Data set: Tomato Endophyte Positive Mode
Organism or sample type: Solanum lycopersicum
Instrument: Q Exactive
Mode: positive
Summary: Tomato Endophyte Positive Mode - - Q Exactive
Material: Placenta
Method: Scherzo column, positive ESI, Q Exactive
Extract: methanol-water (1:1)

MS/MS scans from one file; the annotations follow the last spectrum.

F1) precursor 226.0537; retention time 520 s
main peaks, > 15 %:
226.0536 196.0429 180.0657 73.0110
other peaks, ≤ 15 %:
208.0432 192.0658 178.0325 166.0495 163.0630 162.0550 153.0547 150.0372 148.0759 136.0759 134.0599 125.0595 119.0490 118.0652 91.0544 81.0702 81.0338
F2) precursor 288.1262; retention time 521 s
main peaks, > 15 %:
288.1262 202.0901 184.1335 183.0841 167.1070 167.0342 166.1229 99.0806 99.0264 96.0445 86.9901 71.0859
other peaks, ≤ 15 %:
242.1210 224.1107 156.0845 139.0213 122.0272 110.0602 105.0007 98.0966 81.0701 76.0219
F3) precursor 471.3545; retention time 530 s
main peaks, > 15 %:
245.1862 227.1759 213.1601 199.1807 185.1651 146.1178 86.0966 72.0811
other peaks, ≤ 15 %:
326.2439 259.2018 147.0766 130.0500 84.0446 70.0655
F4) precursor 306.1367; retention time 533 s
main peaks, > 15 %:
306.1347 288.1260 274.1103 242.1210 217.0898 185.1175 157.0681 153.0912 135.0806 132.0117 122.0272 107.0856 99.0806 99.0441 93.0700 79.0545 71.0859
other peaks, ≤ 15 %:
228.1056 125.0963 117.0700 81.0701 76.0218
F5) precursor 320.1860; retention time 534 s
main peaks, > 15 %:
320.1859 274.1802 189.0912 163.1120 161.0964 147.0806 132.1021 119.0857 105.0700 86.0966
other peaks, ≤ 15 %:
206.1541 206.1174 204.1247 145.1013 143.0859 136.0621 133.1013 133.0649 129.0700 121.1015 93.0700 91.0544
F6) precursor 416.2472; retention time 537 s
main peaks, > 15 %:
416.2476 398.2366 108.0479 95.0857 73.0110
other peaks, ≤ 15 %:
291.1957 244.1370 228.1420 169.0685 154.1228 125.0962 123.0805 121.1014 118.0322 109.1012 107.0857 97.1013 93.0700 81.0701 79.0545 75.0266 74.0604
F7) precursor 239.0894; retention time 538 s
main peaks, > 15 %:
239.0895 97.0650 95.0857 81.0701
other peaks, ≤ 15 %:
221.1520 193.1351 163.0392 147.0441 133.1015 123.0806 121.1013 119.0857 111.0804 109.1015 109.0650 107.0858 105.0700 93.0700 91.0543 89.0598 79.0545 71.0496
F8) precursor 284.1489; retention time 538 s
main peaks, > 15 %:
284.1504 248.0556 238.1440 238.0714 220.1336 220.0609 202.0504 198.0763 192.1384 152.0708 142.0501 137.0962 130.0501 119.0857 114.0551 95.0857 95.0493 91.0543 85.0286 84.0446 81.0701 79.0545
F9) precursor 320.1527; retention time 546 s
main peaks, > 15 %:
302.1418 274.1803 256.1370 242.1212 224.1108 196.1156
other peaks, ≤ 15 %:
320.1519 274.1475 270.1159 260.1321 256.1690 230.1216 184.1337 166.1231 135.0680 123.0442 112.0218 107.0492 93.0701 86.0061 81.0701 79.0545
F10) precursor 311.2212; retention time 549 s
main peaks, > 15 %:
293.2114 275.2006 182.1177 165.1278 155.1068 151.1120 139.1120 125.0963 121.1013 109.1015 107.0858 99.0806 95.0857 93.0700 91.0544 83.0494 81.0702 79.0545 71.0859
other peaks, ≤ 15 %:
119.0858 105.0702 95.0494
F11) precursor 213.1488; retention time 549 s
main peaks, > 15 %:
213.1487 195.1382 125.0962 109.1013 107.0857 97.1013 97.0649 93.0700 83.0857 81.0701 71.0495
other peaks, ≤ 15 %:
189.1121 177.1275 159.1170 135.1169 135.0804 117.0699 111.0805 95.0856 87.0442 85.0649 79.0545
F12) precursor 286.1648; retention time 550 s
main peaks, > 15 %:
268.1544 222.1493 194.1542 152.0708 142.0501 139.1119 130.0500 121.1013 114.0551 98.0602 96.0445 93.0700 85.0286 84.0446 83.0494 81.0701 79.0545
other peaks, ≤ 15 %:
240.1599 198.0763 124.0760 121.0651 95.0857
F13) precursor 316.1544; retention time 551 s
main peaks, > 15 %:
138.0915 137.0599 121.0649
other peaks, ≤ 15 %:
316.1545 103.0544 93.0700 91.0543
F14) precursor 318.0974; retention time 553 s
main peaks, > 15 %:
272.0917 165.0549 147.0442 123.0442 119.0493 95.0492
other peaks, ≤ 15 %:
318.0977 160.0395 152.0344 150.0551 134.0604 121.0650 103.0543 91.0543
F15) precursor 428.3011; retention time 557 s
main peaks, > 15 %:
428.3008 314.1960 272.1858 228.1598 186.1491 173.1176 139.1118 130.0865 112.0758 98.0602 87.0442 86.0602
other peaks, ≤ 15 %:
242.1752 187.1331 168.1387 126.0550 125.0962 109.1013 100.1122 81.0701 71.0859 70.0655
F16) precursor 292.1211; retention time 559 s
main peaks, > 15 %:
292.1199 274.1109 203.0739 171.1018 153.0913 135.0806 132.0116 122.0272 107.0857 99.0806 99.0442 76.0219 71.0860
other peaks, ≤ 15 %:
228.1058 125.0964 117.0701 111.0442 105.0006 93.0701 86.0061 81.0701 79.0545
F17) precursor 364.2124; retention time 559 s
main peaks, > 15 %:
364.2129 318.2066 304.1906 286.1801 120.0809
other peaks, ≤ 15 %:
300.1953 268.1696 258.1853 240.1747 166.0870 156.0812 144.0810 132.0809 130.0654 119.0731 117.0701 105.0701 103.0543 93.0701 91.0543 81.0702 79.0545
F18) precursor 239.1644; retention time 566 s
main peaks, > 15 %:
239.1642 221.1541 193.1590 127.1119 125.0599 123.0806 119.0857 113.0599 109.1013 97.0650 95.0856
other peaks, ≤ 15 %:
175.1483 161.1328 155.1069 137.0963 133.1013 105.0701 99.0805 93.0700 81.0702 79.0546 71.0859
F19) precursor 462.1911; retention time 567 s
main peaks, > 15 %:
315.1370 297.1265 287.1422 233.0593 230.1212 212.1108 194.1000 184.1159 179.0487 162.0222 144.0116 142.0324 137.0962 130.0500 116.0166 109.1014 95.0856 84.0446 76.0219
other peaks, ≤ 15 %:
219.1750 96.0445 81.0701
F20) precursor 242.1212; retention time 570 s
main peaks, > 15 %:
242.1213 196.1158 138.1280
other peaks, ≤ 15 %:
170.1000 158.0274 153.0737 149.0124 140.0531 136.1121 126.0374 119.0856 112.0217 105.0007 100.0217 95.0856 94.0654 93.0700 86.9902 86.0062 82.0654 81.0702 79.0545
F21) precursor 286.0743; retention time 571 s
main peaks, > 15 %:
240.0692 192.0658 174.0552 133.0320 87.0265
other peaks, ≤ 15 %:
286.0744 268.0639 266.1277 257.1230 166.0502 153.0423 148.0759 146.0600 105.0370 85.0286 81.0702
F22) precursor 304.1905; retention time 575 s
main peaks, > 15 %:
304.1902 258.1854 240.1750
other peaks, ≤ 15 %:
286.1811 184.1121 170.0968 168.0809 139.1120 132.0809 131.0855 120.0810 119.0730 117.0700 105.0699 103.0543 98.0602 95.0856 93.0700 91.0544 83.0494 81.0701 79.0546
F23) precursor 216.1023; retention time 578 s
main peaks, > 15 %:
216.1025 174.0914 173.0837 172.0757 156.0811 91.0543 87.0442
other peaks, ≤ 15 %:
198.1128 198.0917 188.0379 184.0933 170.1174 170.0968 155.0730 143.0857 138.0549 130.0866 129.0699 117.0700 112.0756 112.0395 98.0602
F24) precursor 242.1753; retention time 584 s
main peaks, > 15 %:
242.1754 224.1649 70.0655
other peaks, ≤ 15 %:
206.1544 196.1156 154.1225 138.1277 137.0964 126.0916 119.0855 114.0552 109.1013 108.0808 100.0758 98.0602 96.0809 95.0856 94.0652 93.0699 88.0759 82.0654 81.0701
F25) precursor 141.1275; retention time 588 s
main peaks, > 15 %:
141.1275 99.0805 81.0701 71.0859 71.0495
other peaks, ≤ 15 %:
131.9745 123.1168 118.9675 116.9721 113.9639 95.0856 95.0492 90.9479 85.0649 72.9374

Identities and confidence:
F1 (226.0537): C10H12NO3S+; most likely C10H11NO3S as [M+H]+. No structure assigned.
Peaks: 226.0536 = C10H12NO3S+ (precursor) | 208.0432 = C10H10NO2S+ | 196.0429 = C9H10NO2S+ | 192.0658 = C10H10NO3+ | 180.0657 = C9H10NO3+ | 178.0325 = C9H8NOS+ | 162.0550 = C9H8NO2+ | 153.0547 = C8H9O3+ | 148.0759 = C9H10NO+ | 134.0599 = C8H8NO+ | 118.0652 = C8H8N+ | 91.0544 = C7H7+ | 73.0110 = C3H5S+
F2 (288.1262): The ion is C13H22NO4S+. Class: Carboxylic acids and derivatives.
Peaks: 288.1262 = C13H22NO4S+ (precursor) | 242.1210 = C12H20NO2S+ | 224.1107 = C12H18NOS+ | 202.0901 = C9H16NO2S+ | 184.1335 = C10H18NO2+ | 183.0841 = C10H15OS+ | 167.1070 = C10H15O2+ | 167.0342 = C8H7O4+ | 166.1229 = C10H16NO+ | 156.0845 = C8H14NS+ | 139.0213 = C7H7OS+ | 122.0272 = C3H8NO2S+ | 110.0602 = C6H8NO+ | 105.0007 = C3H5O2S+ | 99.0806 = C6H11O+ | 99.0264 = C5H7S+ | 98.0966 = C6H12N+ | 96.0445 = C5H6NO+ | 86.9901 = C3H3OS+ | 81.0701 = C6H9+ | 76.0219 = C2H6NS+ | 71.0859 = C5H11+
F3 (471.3545): C24H47N4O5+; most likely C24H46N4O5 as [M+H]+. No structure assigned. Class: Polypeptides.
Peaks: 326.2439 = C17H32N3O3+ | 259.2018 = C13H27N2O3+ | 245.1862 = C12H25N2O3+ | 227.1759 = C12H23N2O2+ | 213.1601 = C11H21N2O2+ | 199.1807 = C11H23N2O+ | 185.1651 = C10H21N2O+ | 146.1178 = C7H16NO2+ | 130.0500 = C5H8NO3+ | 86.0966 = C5H12N+ | 72.0811 = C4H10N+
F4 (306.1367): C13H24NO5S+; most likely C13H23NO5S as [M+H]+. No structure assigned.
Peaks: 306.1347 = C13H24NO5S+ (precursor) | 288.1260 = C13H22NO4S+ | 274.1103 = C12H20NO4S+ | 242.1210 = C12H20NO2S+ | 228.1056 = C11H18NO2S+ | 217.0898 = C10H17O3S+ | 185.1175 = C10H17O3+ | 157.0681 = C8H13OS+ | 153.0912 = C9H13O2+ | 135.0806 = C9H11O+ | 132.0117 = C4H6NO2S+ | 125.0963 = C8H13O+ | 122.0272 = C3H8NO2S+ | 117.0700 = C9H9+ | 107.0856 = C8H11+ | 99.0806 = C6H11O+ | 99.0441 = C5H7O2+ | 93.0700 = C7H9+ | 81.0701 = C6H9+ | 79.0545 = C6H7+ | 76.0218 = C2H6NS+ | 71.0859 = C5H11+
F5 (320.1860): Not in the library, but it fragments like C-7-methyl substituted CFA-Ile (CCC(C)C(NC(=O)C1=CC(C)CC2C(=O)CCC12)C(=O)O) offset by +12.0000 = +C. So [M+H]+ of C18H25NO4. Treat the relationship as a lead only.
Peaks: 320.1859 = C18H26NO4+ (precursor) | 274.1802 = C17H24NO2+ | 189.0912 = C12H13O2+ | 163.1120 = C11H15O+ | 161.0964 = C11H13O+ | 145.1013 = C11H13+ | 143.0859 = C11H11+ | 133.1013 = C10H13+ | 133.0649 = C9H9O+ | 132.1021 = C6H14NO2+ | 129.0700 = C10H9+ | 121.1015 = C9H13+ | 119.0857 = C9H11+ | 105.0700 = C8H9+ | 93.0700 = C7H9+ | 91.0544 = C7H7+ | 86.0966 = C5H12N+
F6 (416.2472): Tentative composition C21H38NO5S+.
Peaks: 416.2476 = C21H38NO5S+ (precursor) | 398.2366 = C21H36NO4S+ | 291.1957 = C18H27O3+ | 244.1370 = C12H22NO2S+ | 228.1420 = C12H22NOS+ | 169.0685 = C9H13OS+ | 154.1228 = C9H16NO+ | 125.0962 = C8H13O+ | 123.0805 = C8H11O+ | 121.1014 = C9H13+ | 118.0322 = C4H8NOS+ | 109.1012 = C8H13+ | 108.0479 = C3H10NOS+ | 107.0857 = C8H11+ | 97.1013 = C7H13+ | 95.0857 = C7H11+ | 93.0700 = C7H9+ | 81.0701 = C6H9+ | 79.0545 = C6H7+ | 75.0266 = C3H7S+ | 74.0604 = C3H8NO+ | 73.0110 = C3H5S+
F7 (239.0894): C10H16NaO5+; most likely C10H16O5 as [M+Na]+. No structure assigned.
Peaks: 239.0895 = C10H16NaO5+ (precursor) | 147.0441 = C9H7O2+ | 123.0806 = C8H11O+ | 121.1013 = C9H13+ | 119.0857 = C9H11+ | 111.0804 = C7H11O+ | 109.1015 = C8H13+ | 109.0650 = C7H9O+ | 107.0858 = C8H11+ | 105.0700 = C8H9+ | 97.0650 = C6H9O+ | 95.0857 = C7H11+ | 93.0700 = C7H9+ | 91.0543 = C7H7+ | 89.0598 = C4H9O2+ | 81.0701 = C6H9+ | 79.0545 = C6H7+ | 71.0496 = C4H7O+
F8 (284.1489): The ion is C14H22NO5+.
Chance of each structure for C14H21NO5 [M+H]+: CC1CCC2(CC1)CN(C(CCC(=O)O)C(=O)O)C2=O: 7% | 2-(3-oxo-2-azaspiro[4.5]decan-2-yl)pentanedioic acid, O=C(O)CCC(C(=O)O)N1CC2(CCCCC2)CC1=O: 7% | other: 86%
Peaks: 284.1504 = C14H22NO5+ (precursor) | 238.1440 = C13H20NO3+ | 220.1336 = C13H18NO2+ | 198.0763 = C9H12NO4+ | 192.1384 = C12H18NO+ | 152.0708 = C8H10NO2+ | 142.0501 = C6H8NO3+ | 137.0962 = C9H13O+ | 130.0501 = C5H8NO3+ | 119.0857 = C9H11+ | 114.0551 = C5H8NO2+ | 95.0857 = C7H11+ | 95.0493 = C6H7O+ | 91.0543 = C7H7+ | 85.0286 = C4H5O2+ | 84.0446 = C4H6NO+ | 81.0701 = C6H9+ | 79.0545 = C6H7+
F9 (320.1527): C14H26NO5S+; most likely C14H25NO5S as [M+H]+. No structure assigned. Class: Carboxylic acids and derivatives.
Peaks: 320.1519 = C14H26NO5S+ (precursor) | 302.1418 = C14H24NO4S+ | 274.1475 = C13H24NO3S+ | 270.1159 = C13H20NO3S+ | 260.1321 = C12H22NO3S+ | 256.1370 = C13H22NO2S+ | 242.1212 = C12H20NO2S+ | 230.1216 = C11H20NO2S+ | 224.1108 = C12H18NOS+ | 196.1156 = C11H18NS+ | 184.1337 = C10H18NO2+ | 166.1231 = C10H16NO+ | 135.0680 = C8H9NO+• | 123.0442 = C7H7O2+ | 112.0218 = C5H6NS+ | 107.0492 = C7H7O+ | 93.0701 = C7H9+ | 86.0061 = C3H4NS+ | 81.0701 = C6H9+ | 79.0545 = C6H7+
F10 (311.2212): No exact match. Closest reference: FA 18:3;O ([M+H]+ 295.2268), shifted by +15.9949 (+O). Likely C18H30O4, observed as [M+H]+. The formula is firmer than the structure.
Peaks: 293.2114 = C18H29O3+ | 275.2006 = C18H27O2+ | 165.1278 = C11H17O+ | 151.1120 = C10H15O+ | 139.1120 = C9H15O+ | 125.0963 = C8H13O+ | 121.1013 = C9H13+ | 119.0858 = C9H11+ | 109.1015 = C8H13+ | 107.0858 = C8H11+ | 105.0702 = C8H9+ | 99.0806 = C6H11O+ | 95.0857 = C7H11+ | 95.0494 = C6H7O+ | 93.0700 = C7H9+ | 91.0544 = C7H7+ | 83.0494 = C5H7O+ | 81.0702 = C6H9+ | 79.0545 = C6H7+ | 71.0859 = C5H11+
F11 (213.1488): Level 3: related to the [M+H-2H2O]+ ion of 12-Hydroxy lauric acid, O=C(O)CCCCCCCCCCCO, with +O2 (+31.9898 Da). That gives C12H21O3+. Treat the relationship as a lead only.
Peaks: 213.1487 = C12H21O3+ (precursor) | 195.1382 = C12H19O2+ | 135.1169 = C10H15+ | 125.0962 = C8H13O+ | 111.0805 = C7H11O+ | 109.1013 = C8H13+ | 107.0857 = C8H11+ | 97.1013 = C7H13+ | 97.0649 = C6H9O+ | 95.0856 = C7H11+ | 93.0700 = C7H9+ | 87.0442 = C4H7O2+ | 85.0649 = C5H9O+ | 83.0857 = C6H11+ | 81.0701 = C6H9+ | 79.0545 = C6H7+ | 71.0495 = C4H7O+
F12 (286.1648): C14H24NO5+; most likely C14H23NO5 as [M+H]+. No structure assigned.
Peaks: 268.1544 = C14H22NO4+ | 240.1599 = C13H22NO3+ | 222.1493 = C13H20NO2+ | 198.0763 = C9H12NO4+ | 194.1542 = C12H20NO+ | 152.0708 = C8H10NO2+ | 142.0501 = C6H8NO3+ | 139.1119 = C9H15O+ | 130.0500 = C5H8NO3+ | 124.0760 = C7H10NO+ | 121.1013 = C9H13+ | 121.0651 = C8H9O+ | 114.0551 = C5H8NO2+ | 98.0602 = C5H8NO+ | 96.0445 = C5H6NO+ | 95.0857 = C7H11+ | 93.0700 = C7H9+ | 85.0286 = C4H5O2+ | 84.0446 = C4H6NO+ | 83.0494 = C5H7O+ | 81.0701 = C6H9+ | 79.0545 = C6H7+
F13 (316.1544): C18H22NO4+; most likely C18H21NO4 as [M+H]+. No structure assigned.
Chance of each structure for C18H21NO4 [M+H]+: n-dihydroferuloyltyramine, COc1cc(CCC(=O)NCCc2ccc(O)cc2)ccc1O: 46% | other: 54%
Peaks: 316.1545 = C18H22NO4+ (precursor) | 138.0915 = C8H12NO+ | 137.0599 = C8H9O2+ | 121.0649 = C8H9O+ | 93.0700 = C7H9+
F14 (318.0974): C16H16NO6+; most likely C16H15NO6 as [M+H]+. No structure assigned.
Chance of each structure for C16H15NO6 [M+H]+: O=C(O)c1ccc(O)c(NC(Cc2ccc(O)cc2)C(=O)O)c1: 30% | other: 70%
Peaks: 318.0977 = C16H16NO6+ (precursor) | 272.0917 = C15H14NO4+ | 165.0549 = C9H9O3+ | 152.0344 = C7H6NO3+ | 147.0442 = C9H7O2+ | 123.0442 = C7H7O2+ | 119.0493 = C8H7O+ | 95.0492 = C6H7O+ | 91.0543 = C7H7+
F15 (428.3011): Tentative composition C23H42NO6+.
Peaks: 428.3008 = C23H42NO6+ (precursor) | 314.1960 = C16H28NO5+ | 272.1858 = C14H26NO4+ | 242.1752 = C13H24NO3+ | 228.1598 = C12H22NO3+ | 187.1331 = C10H19O3+ | 186.1491 = C10H20NO2+ | 173.1176 = C9H17O3+ | 168.1387 = C10H18NO+ | 139.1118 = C9H15O+ | 130.0865 = C6H12NO2+ | 126.0550 = C6H8NO2+ | 125.0962 = C8H13O+ | 112.0758 = C6H10NO+ | 109.1013 = C8H13+ | 100.1122 = C6H14N+ | 98.0602 = C5H8NO+ | 87.0442 = C4H7O2+ | 86.0602 = C4H8NO+ | 81.0701 = C6H9+ | 71.0859 = C5H11+ | 70.0655 = C4H8N+
F16 (292.1211): C12H22NO5S+; most likely C12H21NO5S as [M+H]+. No structure assigned.
Peaks: 292.1199 = C12H22NO5S+ (precursor) | 274.1109 = C12H20NO4S+ | 228.1058 = C11H18NO2S+ | 203.0739 = C9H15O3S+ | 171.1018 = C9H15O3+ | 153.0913 = C9H13O2+ | 135.0806 = C9H11O+ | 132.0116 = C4H6NO2S+ | 125.0964 = C8H13O+ | 122.0272 = C3H8NO2S+ | 117.0701 = C9H9+ | 111.0442 = C6H7O2+ | 107.0857 = C8H11+ | 105.0006 = C3H5O2S+ | 99.0806 = C6H11O+ | 99.0442 = C5H7O2+ | 93.0701 = C7H9+ | 86.0061 = C3H4NS+ | 81.0701 = C6H9+ | 79.0545 = C6H7+ | 76.0219 = C2H6NS+ | 71.0860 = C5H11+
F17 (364.2124): C20H30NO5+; most likely C20H29NO5 as [M+H]+. No structure assigned.
Peaks: 364.2129 = C20H30NO5+ (precursor) | 318.2066 = C19H28NO3+ | 304.1906 = C18H26NO3+ | 286.1801 = C18H24NO2+ | 268.1696 = C18H22NO+ | 156.0812 = C11H10N+ | 132.0809 = C9H10N+ | 130.0654 = C9H8N+ | 120.0809 = C8H10N+ | 105.0701 = C8H9+ | 91.0543 = C7H7+
F18 (239.1644): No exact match. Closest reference: 2-(6-hydroxy-6-methyloctyl)-2H-furan-5-one, CCC(C)(O)CCCCCC1C=CC(=O)O1 ([M+H-H2O]+ 209.1536), shifted by +30.0106 (+CH2O). That gives C14H23O3+. The formula is firmer than the structure.
Peaks: 239.1642 = C14H23O3+ (precursor) | 221.1541 = C14H21O2+ | 193.1590 = C13H21O+ | 137.0963 = C9H13O+ | 133.1013 = C10H13+ | 127.1119 = C8H15O+ | 125.0599 = C7H9O2+ | 123.0806 = C8H11O+ | 119.0857 = C9H11+ | 113.0599 = C6H9O2+ | 109.1013 = C8H13+ | 105.0701 = C8H9+ | 99.0805 = C6H11O+ | 97.0650 = C6H9O+ | 95.0856 = C7H11+ | 93.0700 = C7H9+ | 81.0702 = C6H9+ | 79.0546 = C6H7+
F19 (462.1911): C19H32N3O8S+; most likely C19H31N3O8S as [M+H]+. No structure assigned.
Chance of each structure for C19H31N3O8S [M+H]+: CCCCCC(O)C=C(C=O)NC(CCC(=O)NC(CS)C(=O)NCC(=O)O)C(=O)O: 19% | other: 81%
Peaks: 315.1370 = C14H23N2O4S+ | 297.1265 = C14H21N2O3S+ | 287.1422 = C13H23N2O3S+ | 230.1212 = C11H20NO2S+ | 219.1750 = C15H23O+ | 212.1108 = C11H18NOS+ | 194.1000 = C11H16NS+ | 184.1159 = C10H18NS+ | 162.0222 = C5H8NO3S+ | 144.0116 = C5H6NO2S+ | 142.0324 = C6H8NOS+ | 137.0962 = C9H13O+ | 130.0500 = C5H8NO3+ | 116.0166 = C4H6NOS+ | 109.1014 = C8H13+ | 96.0445 = C5H6NO+ | 95.0856 = C7H11+ | 84.0446 = C4H6NO+ | 81.0701 = C6H9+ | 76.0219 = C2H6NS+
F20 (242.1212): C12H20NO2S+; most likely C12H19NO2S as [M+H]+. No structure assigned.
Chance of each structure for C12H19NO2S [M+H]+: CC1=CC(C)CC(C2NC(C(=O)O)CS2)C1: 5% | CC1=CC(C)C(C2NC(C(=O)O)CS2)CC1: 4% | CCCCCC(=O)OCCc1scnc1C: 3% | other: 88%
Peaks: 242.1213 = C12H20NO2S+ (precursor) | 196.1158 = C11H18NS+ | 170.1000 = C9H16NS+ | 158.0274 = C6H8NO2S+ | 153.0737 = C9H13S+ | 140.0531 = C7H10NS+ | 138.1280 = C9H16N+ | 136.1121 = C9H14N+ | 126.0374 = C6H8NS+ | 119.0856 = C9H11+ | 112.0217 = C5H6NS+ | 105.0007 = C3H5O2S+ | 100.0217 = C4H6NS+ | 95.0856 = C7H11+ | 94.0654 = C6H8N+ | 93.0700 = C7H9+ | 86.9902 = C3H3OS+ | 86.0062 = C3H4NS+ | 82.0654 = C5H8N+ | 81.0702 = C6H9+ | 79.0545 = C6H7+
F21 (286.0743): C12H16NO5S+; most likely C12H15NO5S as [M+H]+. No structure assigned.
Chance of each structure for C12H15NO5S [M+H]+: CSCCC(Nc1cc(C(=O)O)ccc1O)C(=O)O (in silico): 17% | CSCCC(Nc1c(O)cccc1C(=O)O)C(=O)O (in silico): 3% | other: 80%
Peaks: 286.0744 = C12H16NO5S+ (precursor) | 268.0639 = C12H14NO4S+ | 240.0692 = C11H14NO3S+ | 192.0658 = C10H10NO3+ | 174.0552 = C10H8NO2+ | 166.0502 = C8H8NO3+ | 133.0320 = C5H9O2S+ | 87.0265 = C4H7S+ | 85.0286 = C4H5O2+
F22 (304.1905): The ion is C18H26NO3+.
Peaks: 304.1902 = C18H26NO3+ (precursor) | 258.1854 = C17H24NO+ | 240.1750 = C17H22N+ | 170.0968 = C12H12N+ | 120.0810 = C8H10N+ | 117.0700 = C9H9+ | 105.0699 = C8H9+ | 91.0544 = C7H7+ | 83.0494 = C5H7O+
F23 (216.1023): The ion is C13H14NO2+.
Peaks: 216.1025 = C13H14NO2+ (precursor) | 198.0917 = C13H12NO+ | 174.0914 = C11H12NO+ | 173.0837 = C11H11NO+• | 172.0757 = C11H10NO+ | 170.0968 = C12H12N+ | 156.0811 = C11H10N+ | 143.0857 = C11H11+ | 138.0549 = C7H8NO2+ | 129.0699 = C10H9+ | 117.0700 = C9H9+ | 112.0756 = C6H10NO+ | 112.0395 = C5H6NO2+ | 98.0602 = C5H8NO+ | 91.0543 = C7H7+ | 87.0442 = C4H7O2+
F24 (242.1753): The ion is C13H24NO3+.
Peaks: 242.1754 = C13H24NO3+ (precursor) | 224.1649 = C13H22NO2+ | 206.1544 = C13H20NO+ | 154.1225 = C9H16NO+ | 138.1277 = C9H16N+ | 137.0964 = C9H13O+ | 126.0916 = C7H12NO+ | 119.0855 = C9H11+ | 114.0552 = C5H8NO2+ | 109.1013 = C8H13+ | 108.0808 = C7H10N+ | 100.0758 = C5H10NO+ | 98.0602 = C5H8NO+ | 96.0809 = C6H10N+ | 95.0856 = C7H11+ | 94.0652 = C6H8N+ | 93.0699 = C7H9+ | 88.0759 = C4H10NO+ | 82.0654 = C5H8N+ | 81.0701 = C6H9+ | 70.0655 = C4H8N+
F25 (141.1275): The ion is C9H17O+.
Peaks: 141.1275 = C9H17O+ (precursor) | 99.0805 = C6H11O+ | 95.0856 = C7H11+ | 81.0701 = C6H9+ | 71.0859 = C5H11+ | 71.0495 = C4H7O+
